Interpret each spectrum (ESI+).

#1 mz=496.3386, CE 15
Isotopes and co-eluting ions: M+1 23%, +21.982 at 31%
104.1074=243 C5H14NO+
125.0004=181 C2H6O4P+
166.0640=41
184.0736=999 C5H15NO4P+
185.0766=64
313.2734=53 C19H37O3+
437.2016=37
478.3272=93 C24H49NO6P+ (loss of H2O)
479.3332=28
496.3386=212 precursor
Interpretation: Level 3: LPC 16:0 | C24H50NO7P | [M+H]+. tR 8.6 min.

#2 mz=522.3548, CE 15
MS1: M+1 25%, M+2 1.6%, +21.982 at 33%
104.1073=227 C5H14NO+
125.0009=146 C2H6O4P+
166.0630=70 C5H13NO3P+
184.0740=999 C5H15NO4P+
184.8900=27
185.0770=51
339.2887=44 C21H39O3+
340.2925=23
504.3427=107 C26H51NO6P+ (loss of H2O)
522.3541=287 precursor
Interpretation: Level 3: LPC 18:1 | C26H52NO7P | [M+H]+. tR 8.8 min.

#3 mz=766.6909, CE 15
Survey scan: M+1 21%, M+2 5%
131.0825=219
149.1320=403 C11H17+
187.1502=315
259.9021=298
294.2802=272 C19H36NO+
313.2696=280
313.2819=280
383.1928=280
411.3132=386
439.3802=272 C27H51O4+
464.4482=228 C30H58NO2+
465.3968=551 C29H53O4+
467.3762=666 C28H51O5+
467.4090=999 C29H55O4+
468.4121=860
472.7783=280
493.4224=586 C31H57O4+
494.3947=430
495.4304=452
495.4432=959 C31H59O4+
496.4441=491
507.4408=491 C32H59O4+
509.4652=307
521.4634=657
522.4548=536 C32H60NO4+
523.4606=877
523.4724=517 C33H63O4+
536.4760=193
538.4982=237
540.8356=254
577.5267=491
578.5221=228
605.5372=333
642.5947=473
665.1508=228
705.2038=272
Interpretation: Composition C47H92NO6+; not identified further. Estimated probability 0.90. tR 11.9 min.

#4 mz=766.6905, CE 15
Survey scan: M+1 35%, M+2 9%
187.1472=90 C14H19+
272.2301=93
299.2573=239 C18H35O3+
401.3059=114 C26H41O3+
433.2975=104
439.3806=90 C27H51O4+
463.3090=97
465.3937=311 C29H53O4+
493.4194=505
495.4409=999 C31H59O4+
496.4464=301
501.5543=93
507.4359=90
508.4407=98 C31H58NO4+
510.1138=100
510.4517=211 C31H60NO4+
521.3942=187
521.4550=501 C33H61O4+
522.4527=346 C32H60NO4+
522.4613=287
523.4590=289
523.4753=261 C33H63O4+
524.4758=121
535.4619=194
536.1792=100
549.4800=345
550.4876=124 C34H64NO4+
551.4943=121
552.4853=135
553.5543=135 C36H73O3+
577.5065=111
605.5495=156 C39H73O4+
613.9258=118
665.5277=93
751.6479=128
766.6803=141
Interpretation: Composition C47H92NO6+; not identified further. Estimated probability 0.91. tR 12.9 min.

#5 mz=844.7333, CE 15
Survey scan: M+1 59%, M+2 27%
109.1017=82 C8H13+
121.1009=56 C9H13+
125.0978=92
135.1219=61
175.1484=81 C13H19+
237.2210=89 C16H29O+
238.2249=61
253.0219=61
263.2368=95 C18H31O+
293.2074=58
319.2621=87 C21H35O2+
337.2704=100
449.2804=61
524.7654=59
545.4543=102 C35H61O4+
547.4710=713 C35H63O4+
548.4714=342
548.4854=60 C31H66NO6+
563.4748=74
573.4849=999 C37H65O4+
574.4871=637 C36H64NO4+
575.4855=86
575.5079=175 C37H67O4+
588.4750=66
589.6919=53
589.8700=62
590.4838=109
591.4913=62
599.4989=101 C39H67O4+
601.5186=61 C39H69O4+
602.5171=64 C38H68NO4+
700.8274=59
777.6127=62
827.7211=56
828.7314=54
844.7354=78 precursor
Interpretation: Composition C53H98NO6+; not identified further. Estimated probability 0.99. tR 13.2 min.

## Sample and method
MS platform: Waters SYNAPT G2-S
